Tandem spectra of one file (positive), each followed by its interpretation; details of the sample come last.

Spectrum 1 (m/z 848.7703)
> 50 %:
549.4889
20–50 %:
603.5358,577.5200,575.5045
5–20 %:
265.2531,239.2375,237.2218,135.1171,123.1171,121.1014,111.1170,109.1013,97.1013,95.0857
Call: [M+NH4]+ of TG 50:2, C53H98O6 (rule-based lipid annotation). Sum composition; the individual chains are not resolved. RT = 27.7 min.
Peak assignments: m/z 95.0857 C7H11+ | m/z 97.1013 C7H13+ | m/z 109.1013 C8H13+ | m/z 111.1170 C8H15+ | m/z 121.1014 C9H13+ | m/z 123.1171 C9H15+ | m/z 135.1171 C10H15+ | m/z 237.2218 C16H29O+ | m/z 239.2375 C16H31O+ | m/z 265.2531 C18H33O+ | m/z 549.4889 C35H65O4+ | m/z 575.5045 C37H67O4+ | m/z 577.5200 C37H69O4+ | m/z 603.5358 C39H71O4+

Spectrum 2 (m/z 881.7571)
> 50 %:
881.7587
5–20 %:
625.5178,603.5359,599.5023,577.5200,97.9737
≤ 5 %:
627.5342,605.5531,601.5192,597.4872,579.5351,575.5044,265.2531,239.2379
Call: Ion C55H102NaO6+, likely [M+Na]+ of C55H102O6; structure open. Estimated probability 0.92. RT = 28.4 min.
Peak assignments: m/z 239.2379 C16H31O+ | m/z 265.2531 C18H33O+ | m/z 575.5044 C37H67O4+ | m/z 577.5200 C37H69O4+ | m/z 597.4872 C37H66NaO4+ | m/z 603.5359 C39H71O4+ | m/z 605.5531 C39H73O4+ | m/z 625.5178 C39H70NaO4+ | m/z 881.7587 C55H102NaO6+ (precursor)

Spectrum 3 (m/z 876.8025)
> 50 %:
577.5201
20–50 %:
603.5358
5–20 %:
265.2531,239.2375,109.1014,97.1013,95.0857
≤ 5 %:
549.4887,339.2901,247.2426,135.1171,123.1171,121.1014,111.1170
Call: triacylglycerol; TG 52:2; C55H102O6; [M+NH4]+. RT = 28.2 min.
Peak assignments: m/z 95.0857 C7H11+ | m/z 97.1013 C7H13+ | m/z 109.1014 C8H13+ | m/z 121.1014 C9H13+ | m/z 123.1171 C9H15+ | m/z 135.1171 C10H15+ | m/z 239.2375 C16H31O+ | m/z 247.2426 C18H31+ | m/z 265.2531 C18H33O+ | m/z 577.5201 C37H69O4+ | m/z 603.5358 C39H71O4+

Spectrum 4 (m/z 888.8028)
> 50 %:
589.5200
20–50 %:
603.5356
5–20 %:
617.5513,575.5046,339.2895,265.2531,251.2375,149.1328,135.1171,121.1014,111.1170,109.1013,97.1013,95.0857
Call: Level 3: TG 53:3 | C56H102O6 | [M+NH4]+. Sum composition; the individual chains are not resolved. RT = 28.0 min.
Peak assignments: m/z 95.0857 C7H11+ | m/z 97.1013 C7H13+ | m/z 109.1013 C8H13+ | m/z 111.1170 C8H15+ | m/z 121.1014 C9H13+ | m/z 135.1171 C10H15+ | m/z 149.1328 C11H17+ | m/z 251.2375 C17H31O+ | m/z 265.2531 C18H33O+ | m/z 339.2895 C21H39O3+ | m/z 575.5046 C37H67O4+ | m/z 589.5200 C38H69O4+ | m/z 603.5356 C39H71O4+ | m/z 617.5513 C40H73O4+

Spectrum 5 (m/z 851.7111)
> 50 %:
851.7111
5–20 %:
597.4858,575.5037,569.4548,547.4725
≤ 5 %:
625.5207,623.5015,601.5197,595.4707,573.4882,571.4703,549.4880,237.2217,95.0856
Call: Ion C53H96NaO6+, likely [M+Na]+ of C53H96O6; structure open. Class: Glycerolipids. Estimated probability 0.97. RT = 27.4 min.
Peak assignments: m/z 95.0856 C7H11+ | m/z 237.2217 C16H29O+ | m/z 569.4548 C35H62NaO4+ | m/z 571.4703 C35H64NaO4+ | m/z 595.4707 C37H64NaO4+ | m/z 597.4858 C37H66NaO4+ | m/z 623.5015 C39H68NaO4+ | m/z 625.5207 C41H69O4+ | m/z 851.7111 C53H96NaO6+ (precursor)

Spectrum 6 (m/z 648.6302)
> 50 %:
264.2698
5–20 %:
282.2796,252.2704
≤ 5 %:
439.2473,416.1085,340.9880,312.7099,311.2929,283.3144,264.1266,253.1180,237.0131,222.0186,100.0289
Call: Head-group and chain ions give ceramide: Cer 18:1;O2/24:1, C42H81NO3, [M+H]+. Double-bond positions are not determined. RT = 24.6 min.
Peak assignments: m/z 264.2698 C18H34N+ | m/z 282.2796 C18H36NO+

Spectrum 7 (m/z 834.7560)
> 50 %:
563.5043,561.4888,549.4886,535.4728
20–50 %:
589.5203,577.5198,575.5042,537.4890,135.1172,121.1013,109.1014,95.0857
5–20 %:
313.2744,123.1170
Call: Level 3: TG 49:2 | C52H96O6 | [M+NH4]+. Sum composition; the individual chains are not resolved. RT = 27.7 min.
Peak assignments: m/z 95.0857 C7H11+ | m/z 109.1014 C8H13+ | m/z 121.1013 C9H13+ | m/z 123.1170 C9H15+ | m/z 135.1172 C10H15+ | m/z 313.2744 C19H37O3+ | m/z 535.4728 C34H63O4+ | m/z 537.4890 C34H65O4+ | m/z 549.4886 C35H65O4+ | m/z 561.4888 C36H65O4+ | m/z 563.5043 C36H67O4+ | m/z 575.5042 C37H67O4+ | m/z 577.5198 C37H69O4+ | m/z 589.5203 C38H69O4+

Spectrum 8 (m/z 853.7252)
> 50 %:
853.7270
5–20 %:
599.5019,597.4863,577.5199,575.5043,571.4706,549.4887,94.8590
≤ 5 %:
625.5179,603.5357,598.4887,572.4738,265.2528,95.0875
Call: Best ion formula, uncertain: C53H98NaO6+. RT = 27.9 min.
Peak assignments: m/z 265.2528 C18H33O+ | m/z 549.4887 C35H65O4+ | m/z 571.4706 C35H64NaO4+ | m/z 575.5043 C37H67O4+ | m/z 577.5199 C37H69O4+ | m/z 597.4863 C37H66NaO4+ | m/z 599.5019 C37H68NaO4+ | m/z 603.5357 C39H71O4+ | m/z 625.5179 C39H70NaO4+ | m/z 853.7270 C53H98NaO6+ (precursor)

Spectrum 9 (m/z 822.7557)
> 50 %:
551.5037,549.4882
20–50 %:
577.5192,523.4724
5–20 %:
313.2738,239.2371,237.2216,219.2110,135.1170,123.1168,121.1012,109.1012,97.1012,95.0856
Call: triacylglycerol; TG 48:1; C51H96O6; [M+NH4]+. RT = 27.9 min.
Peak assignments: m/z 95.0856 C7H11+ | m/z 97.1012 C7H13+ | m/z 109.1012 C8H13+ | m/z 121.1012 C9H13+ | m/z 123.1168 C9H15+ | m/z 135.1170 C10H15+ | m/z 219.2110 C16H27+ | m/z 237.2216 C16H29O+ | m/z 239.2371 C16H31O+ | m/z 313.2738 C19H37O3+ | m/z 523.4724 C33H63O4+ | m/z 549.4882 C35H65O4+ | m/z 551.5037 C35H67O4+ | m/z 577.5192 C37H69O4+

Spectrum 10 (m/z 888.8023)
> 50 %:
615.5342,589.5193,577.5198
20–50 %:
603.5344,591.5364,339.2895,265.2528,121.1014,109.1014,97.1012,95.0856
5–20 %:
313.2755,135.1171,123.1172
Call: Level 3: TG 53:3 | C56H102O6 | [M+NH4]+. Sum composition; the individual chains are not resolved. RT = 28.2 min.
Peak assignments: m/z 95.0856 C7H11+ | m/z 97.1012 C7H13+ | m/z 109.1014 C8H13+ | m/z 121.1014 C9H13+ | m/z 123.1172 C9H15+ | m/z 135.1171 C10H15+ | m/z 265.2528 C18H33O+ | m/z 339.2895 C21H39O3+ | m/z 577.5198 C37H69O4+ | m/z 589.5193 C38H69O4+ | m/z 591.5364 C38H71O4+ | m/z 603.5344 C39H71O4+ | m/z 615.5342 C40H71O4+

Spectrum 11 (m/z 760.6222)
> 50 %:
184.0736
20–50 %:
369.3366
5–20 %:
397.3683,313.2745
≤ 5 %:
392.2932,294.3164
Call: Lipid: PC O-35:1 (C43H86NO7P, [M+H]+). Only the total of carbons and double bonds is known. RT = 25.0 min.
Peak assignments: m/z 184.0736 C5H15NO4P+ | m/z 313.2745 C19H37O3+ | m/z 369.3366 C23H45O3+ | m/z 397.3683 C25H49O3+

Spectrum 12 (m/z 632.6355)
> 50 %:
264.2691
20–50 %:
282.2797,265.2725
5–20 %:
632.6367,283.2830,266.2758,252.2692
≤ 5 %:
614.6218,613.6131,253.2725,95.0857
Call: Lipid: Cer 18:1;O2/24:0 (C42H83NO3, [M+H-H2O]+). RT = 24.6 min.
Peak assignments: m/z 252.2692 C17H34N+ | m/z 264.2691 C18H34N+ | m/z 282.2797 C18H36NO+ | m/z 632.6367 C42H82NO2+ (precursor)

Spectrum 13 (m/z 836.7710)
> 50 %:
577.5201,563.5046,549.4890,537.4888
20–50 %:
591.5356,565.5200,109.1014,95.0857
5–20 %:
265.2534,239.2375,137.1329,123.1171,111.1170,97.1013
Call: Level 3: TG 49:1 | C52H98O6 | [M+NH4]+. RT = 27.9 min.
Peak assignments: m/z 95.0857 C7H11+ | m/z 97.1013 C7H13+ | m/z 109.1014 C8H13+ | m/z 111.1170 C8H15+ | m/z 123.1171 C9H15+ | m/z 137.1329 C10H17+ | m/z 239.2375 C16H31O+ | m/z 265.2534 C18H33O+ | m/z 537.4888 C34H65O4+ | m/z 549.4890 C35H65O4+ | m/z 563.5046 C36H67O4+ | m/z 565.5200 C36H69O4+ | m/z 577.5201 C37H69O4+ | m/z 591.5356 C38H71O4+

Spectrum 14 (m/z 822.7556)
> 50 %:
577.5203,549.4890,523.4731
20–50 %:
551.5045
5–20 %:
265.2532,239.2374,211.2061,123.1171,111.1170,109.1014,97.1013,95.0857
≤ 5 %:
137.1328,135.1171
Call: Lipid: TG 48:1 (C51H96O6, [M+NH4]+). Sum composition; the individual chains are not resolved. RT = 27.8 min.
Peak assignments: m/z 95.0857 C7H11+ | m/z 97.1013 C7H13+ | m/z 109.1014 C8H13+ | m/z 111.1170 C8H15+ | m/z 123.1171 C9H15+ | m/z 135.1171 C10H15+ | m/z 137.1328 C10H17+ | m/z 211.2061 C14H27O+ | m/z 239.2374 C16H31O+ | m/z 265.2532 C18H33O+ | m/z 523.4731 C33H63O4+ | m/z 549.4890 C35H65O4+ | m/z 551.5045 C35H67O4+ | m/z 577.5203 C37H69O4+

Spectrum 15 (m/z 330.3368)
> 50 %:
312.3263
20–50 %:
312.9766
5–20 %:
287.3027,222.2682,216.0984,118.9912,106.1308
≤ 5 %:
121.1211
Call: Composition C20H44NO2+; not identified further. Estimated probability 0.98. RT = 27.8 min.
Peak assignments: m/z 312.3263 C20H42NO+

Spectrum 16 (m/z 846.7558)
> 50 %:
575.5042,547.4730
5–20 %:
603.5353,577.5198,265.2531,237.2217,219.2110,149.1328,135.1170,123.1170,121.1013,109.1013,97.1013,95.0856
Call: Lipid: TG 50:3 (C53H96O6, [M+NH4]+). RT = 27.3 min.
Peak assignments: m/z 95.0856 C7H11+ | m/z 97.1013 C7H13+ | m/z 109.1013 C8H13+ | m/z 121.1013 C9H13+ | m/z 123.1170 C9H15+ | m/z 135.1170 C10H15+ | m/z 149.1328 C11H17+ | m/z 219.2110 C16H27+ | m/z 237.2217 C16H29O+ | m/z 265.2531 C18H33O+ | m/z 547.4730 C35H63O4+ | m/z 575.5042 C37H67O4+ | m/z 577.5198 C37H69O4+ | m/z 603.5353 C39H71O4+

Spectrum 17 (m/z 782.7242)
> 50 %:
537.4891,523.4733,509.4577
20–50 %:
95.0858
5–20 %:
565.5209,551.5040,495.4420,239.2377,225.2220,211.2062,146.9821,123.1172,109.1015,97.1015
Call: triacylglycerol; TG 45:0; C48H92O6; [M+NH4]+. RT = 27.6 min.
Peak assignments: m/z 95.0858 C7H11+ | m/z 97.1015 C7H13+ | m/z 109.1015 C8H13+ | m/z 123.1172 C9H15+ | m/z 211.2062 C14H27O+ | m/z 225.2220 C15H29O+ | m/z 239.2377 C16H31O+ | m/z 495.4420 C31H59O4+ | m/z 509.4577 C32H61O4+ | m/z 523.4733 C33H63O4+ | m/z 537.4891 C34H65O4+ | m/z 551.5040 C35H67O4+ | m/z 565.5209 C36H69O4+

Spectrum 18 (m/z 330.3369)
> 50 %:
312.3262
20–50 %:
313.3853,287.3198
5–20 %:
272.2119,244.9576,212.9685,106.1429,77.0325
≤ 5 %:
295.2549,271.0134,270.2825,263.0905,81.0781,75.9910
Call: Composition C20H44NO2+; not identified further. Estimated probability 0.97. RT = 26.2 min.
Peak assignments: m/z 312.3262 C20H42NO+

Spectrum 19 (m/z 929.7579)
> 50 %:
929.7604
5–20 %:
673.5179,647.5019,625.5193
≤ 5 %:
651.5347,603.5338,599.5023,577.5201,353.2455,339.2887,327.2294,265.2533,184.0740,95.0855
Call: Best ion formula, uncertain: C59H102NaO6+. RT = 27.7 min.
Peak assignments: m/z 95.0855 C7H11+ | m/z 265.2533 C18H33O+ | m/z 327.2294 C20H32NaO2+ | m/z 339.2887 C21H39O3+ | m/z 353.2455 C22H34NaO2+ | m/z 577.5201 C37H69O4+ | m/z 673.5179 C43H70NaO4+ | m/z 929.7604 C59H102NaO6+ (precursor)

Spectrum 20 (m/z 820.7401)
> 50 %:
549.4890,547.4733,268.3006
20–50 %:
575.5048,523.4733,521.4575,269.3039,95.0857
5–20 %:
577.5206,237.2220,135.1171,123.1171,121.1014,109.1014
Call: Composition C51H98NO6+; not identified further. Estimated probability 1.00. RT = 27.4 min.
Peak assignments: m/z 95.0857 C7H11+ | m/z 109.1014 C8H13+ | m/z 121.1014 C9H13+ | m/z 123.1171 C9H15+ | m/z 135.1171 C10H15+ | m/z 237.2220 C16H29O+ | m/z 268.3006 C18H38N+ | m/z 521.4575 C33H61O4+ | m/z 523.4733 C33H63O4+ | m/z 547.4733 C35H63O4+ | m/z 549.4890 C35H65O4+ | m/z 575.5048 C37H67O4+ | m/z 577.5206 C37H69O4+

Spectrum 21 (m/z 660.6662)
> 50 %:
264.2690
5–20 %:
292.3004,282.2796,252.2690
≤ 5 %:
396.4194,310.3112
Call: Head-group and chain ions give ceramide: Cer 18:1;O2/26:0, C44H87NO3, [M+H-H2O]+. Double-bond positions are not determined. RT = 26.2 min.
Peak assignments: m/z 252.2690 C17H34N+ | m/z 264.2690 C18H34N+ | m/z 282.2796 C18H36NO+ | m/z 292.3004 C20H38N+

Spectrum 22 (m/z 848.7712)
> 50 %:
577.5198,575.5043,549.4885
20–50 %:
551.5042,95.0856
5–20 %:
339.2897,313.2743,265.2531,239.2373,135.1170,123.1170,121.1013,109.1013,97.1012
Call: [M+NH4]+ of TG 50:2, C53H98O6 (rule-based lipid annotation). Only the total of carbons and double bonds is known. RT = 27.9 min.
Peak assignments: m/z 95.0856 C7H11+ | m/z 97.1012 C7H13+ | m/z 109.1013 C8H13+ | m/z 121.1013 C9H13+ | m/z 123.1170 C9H15+ | m/z 135.1170 C10H15+ | m/z 239.2373 C16H31O+ | m/z 265.2531 C18H33O+ | m/z 313.2743 C19H37O3+ | m/z 339.2897 C21H39O3+ | m/z 549.4885 C35H65O4+ | m/z 551.5042 C35H67O4+ | m/z 575.5043 C37H67O4+ | m/z 577.5198 C37H69O4+

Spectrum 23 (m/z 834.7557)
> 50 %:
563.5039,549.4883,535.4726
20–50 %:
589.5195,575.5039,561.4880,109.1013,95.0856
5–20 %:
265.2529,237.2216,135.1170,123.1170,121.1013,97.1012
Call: [M+NH4]+ of TG 49:2, C52H96O6 (rule-based lipid annotation). RT = 27.5 min.
Peak assignments: m/z 95.0856 C7H11+ | m/z 97.1012 C7H13+ | m/z 109.1013 C8H13+ | m/z 121.1013 C9H13+ | m/z 123.1170 C9H15+ | m/z 135.1170 C10H15+ | m/z 237.2216 C16H29O+ | m/z 265.2529 C18H33O+ | m/z 535.4726 C34H63O4+ | m/z 549.4883 C35H65O4+ | m/z 561.4880 C36H65O4+ | m/z 563.5039 C36H67O4+ | m/z 575.5039 C37H67O4+ | m/z 589.5195 C38H69O4+

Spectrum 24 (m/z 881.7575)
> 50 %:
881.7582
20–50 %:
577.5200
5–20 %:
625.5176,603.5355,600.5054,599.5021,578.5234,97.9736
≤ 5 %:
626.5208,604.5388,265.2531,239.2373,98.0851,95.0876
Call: Ion C55H102NaO6+, likely [M+Na]+ of C55H102O6; structure open. Class: Glycerolipids. Estimated probability 0.93. RT = 28.2 min.
Peak assignments: m/z 239.2373 C16H31O+ | m/z 265.2531 C18H33O+ | m/z 577.5200 C37H69O4+ | m/z 603.5355 C39H71O4+ | m/z 625.5176 C39H70NaO4+ | m/z 881.7582 C55H102NaO6+ (precursor)

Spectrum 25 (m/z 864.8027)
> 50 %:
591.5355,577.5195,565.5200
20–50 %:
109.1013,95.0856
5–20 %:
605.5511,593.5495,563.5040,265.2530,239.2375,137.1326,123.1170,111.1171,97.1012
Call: Level 3: TG 51:1 | C54H102O6 | [M+NH4]+. Only the total of carbons and double bonds is known. RT = 28.4 min.
Peak assignments: m/z 95.0856 C7H11+ | m/z 97.1012 C7H13+ | m/z 109.1013 C8H13+ | m/z 111.1171 C8H15+ | m/z 123.1170 C9H15+ | m/z 137.1326 C10H17+ | m/z 239.2375 C16H31O+ | m/z 265.2530 C18H33O+ | m/z 563.5040 C36H67O4+ | m/z 565.5200 C36H69O4+ | m/z 577.5195 C37H69O4+ | m/z 591.5355 C38H71O4+ | m/z 593.5495 C38H73O4+ | m/z 605.5511 C39H73O4+

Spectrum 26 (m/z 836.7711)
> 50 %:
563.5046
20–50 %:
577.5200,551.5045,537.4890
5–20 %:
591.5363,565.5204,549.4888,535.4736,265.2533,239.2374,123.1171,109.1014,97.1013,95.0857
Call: triacylglycerol; TG 49:1; C52H98O6; [M+NH4]+. RT = 28.1 min.
Peak assignments: m/z 95.0857 C7H11+ | m/z 97.1013 C7H13+ | m/z 109.1014 C8H13+ | m/z 123.1171 C9H15+ | m/z 239.2374 C16H31O+ | m/z 265.2533 C18H33O+ | m/z 535.4736 C34H63O4+ | m/z 537.4890 C34H65O4+ | m/z 549.4888 C35H65O4+ | m/z 551.5045 C35H67O4+ | m/z 563.5046 C36H67O4+ | m/z 565.5204 C36H69O4+ | m/z 577.5200 C37H69O4+ | m/z 591.5363 C38H71O4+

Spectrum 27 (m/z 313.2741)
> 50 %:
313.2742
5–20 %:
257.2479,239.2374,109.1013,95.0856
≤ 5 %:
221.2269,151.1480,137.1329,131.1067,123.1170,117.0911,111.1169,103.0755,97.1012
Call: Composition C19H37O3+; not identified further. Class: Glycerolipids. Estimated probability 1.00. RT = 25.3 min.
Peak assignments: m/z 95.0856 C7H11+ | m/z 97.1012 C7H13+ | m/z 103.0755 C5H11O2+ | m/z 109.1013 C8H13+ | m/z 111.1169 C8H15+ | m/z 117.0911 C6H13O2+ | m/z 123.1170 C9H15+ | m/z 131.1067 C7H15O2+ | m/z 137.1329 C10H17+ | m/z 151.1480 C11H19+ | m/z 221.2269 C16H29+ | m/z 239.2374 C16H31O+ | m/z 257.2479 C16H33O2+ | m/z 313.2742 C19H37O3+ (precursor)

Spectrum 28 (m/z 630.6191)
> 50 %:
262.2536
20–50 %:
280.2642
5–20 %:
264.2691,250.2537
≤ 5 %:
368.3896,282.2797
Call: Composition C42H80NO2+; not identified further. Class: Fatty Acyls. Estimated probability 1.00. RT = 24.7 min.
Peak assignments: m/z 250.2537 C17H32N+ | m/z 262.2536 C18H32N+ | m/z 264.2691 C18H34N+ | m/z 280.2642 C18H34NO+

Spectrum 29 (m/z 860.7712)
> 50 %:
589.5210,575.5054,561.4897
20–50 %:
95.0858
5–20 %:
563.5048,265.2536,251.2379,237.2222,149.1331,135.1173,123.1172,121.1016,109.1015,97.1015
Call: Level 3: TG 51:3 | C54H98O6 | [M+NH4]+. RT = 27.6 min.
Peak assignments: m/z 95.0858 C7H11+ | m/z 97.1015 C7H13+ | m/z 109.1015 C8H13+ | m/z 121.1016 C9H13+ | m/z 123.1172 C9H15+ | m/z 135.1173 C10H15+ | m/z 149.1331 C11H17+ | m/z 237.2222 C16H29O+ | m/z 251.2379 C17H31O+ | m/z 265.2536 C18H33O+ | m/z 561.4897 C36H65O4+ | m/z 563.5048 C36H67O4+ | m/z 575.5054 C37H67O4+ | m/z 589.5210 C38H69O4+

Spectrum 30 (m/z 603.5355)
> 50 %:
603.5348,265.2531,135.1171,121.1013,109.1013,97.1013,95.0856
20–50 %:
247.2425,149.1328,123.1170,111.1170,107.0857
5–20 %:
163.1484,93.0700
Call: Composition C39H71O4+; not identified further. Estimated probability 1.00. RT = 25.6 min.
Peak assignments: m/z 93.0700 C7H9+ | m/z 95.0856 C7H11+ | m/z 97.1013 C7H13+ | m/z 107.0857 C8H11+ | m/z 109.1013 C8H13+ | m/z 111.1170 C8H15+ | m/z 121.1013 C9H13+ | m/z 123.1170 C9H15+ | m/z 135.1171 C10H15+ | m/z 149.1328 C11H17+ | m/z 163.1484 C12H19+ | m/z 247.2425 C18H31+ | m/z 265.2531 C18H33O+ | m/z 603.5348 C39H71O4+ (precursor)

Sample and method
Organism or sample type: Homo sapiens
Acquired on: LTQ Orbitrap Velos
Time: 48 h
Material: cells
Treatment: viral protein NSP10 plasmid
Strain: HEK293T
Study: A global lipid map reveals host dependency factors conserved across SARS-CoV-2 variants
